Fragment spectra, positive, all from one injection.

Scan(spectrum="S1", parentMz=362.1920, z="1+", masses=np.array([74.0598,84.0441,86.0961,102.0547,132.1017,140.0705,158.0809,185.0922,203.1024,233.1496]), heights=np.array([31,23,100,12,69,76,12,33,13,12]), annotation=["C3H8NO+","C4H6NO+","C5H12N+","C4H8NO2+","C6H14NO2+","C7H10NO2+","C7H12NO3+","C8H13N2O3+","C8H15N2O4+","C10H21N2O4+"])
Result: C15H28N3O7+; most likely C15H27N3O7 as [M+H]+. No structure assigned. RT 150 s.
Structure candidates for C15H27N3O7 [M+H]+, most likely first: Glu-Thr-Leu, CC(C)CC(NC(=O)C(NC(=O)C(N)CCC(=O)O)C(C)O)C(=O)O: 0.07; Glu-Thr-Ile, CCC(C)C(NC(=O)C(NC(=O)C(N)CCC(=O)O)C(C)O)C(=O)O: 0.04; other: 0.89

Scan(spectrum="S2", parentMz=394.1607, z="1+", masses=np.array([70.0648,88.0390,102.0546,120.0806,134.0963,146.0963,148.1120,190.0864,249.1237,261.1237]), heights=np.array([11,18,6,24,87,100,6,9,11,22]), annotation=["C4H8N+","C3H6NO2+","C4H8NO2+","C8H10N+","C9H12N+","C10H12N+","C10H14N+","C11H12NO2+","C13H17N2O3+","C14H17N2O3+"])
Result: Ion formula C18H24N3O7+; adduct and structure open. Another ion of the same compound would help confirm this. RT 156 s.

Scan(spectrum="S3", parentMz=261.1444, z="1+", masses=np.array([70.0649,84.0441,86.0598,86.0961,114.0548,120.0806,130.0496,132.1017,136.0756,198.1124]), heights=np.array([6,57,9,100,4,13,10,23,4,6]), annotation=["C4H8N+","C4H6NO+","C4H8NO+","C5H12N+","C5H8NO2+","C8H10N+","C5H8NO3+","C6H14NO2+","C8H10NO+","C10H16NO3+ loss of CH5NO2"])
Result: Ion formula C11H21N2O5+; adduct and structure open. May be an in-source fragment. RT 158 s.

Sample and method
Organism or sample type: Amycolatopsis japonicum
Acquired on: Orbitrap ID-X
Preparation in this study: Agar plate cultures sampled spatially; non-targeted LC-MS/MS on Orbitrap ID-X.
Setting: agar plate
Data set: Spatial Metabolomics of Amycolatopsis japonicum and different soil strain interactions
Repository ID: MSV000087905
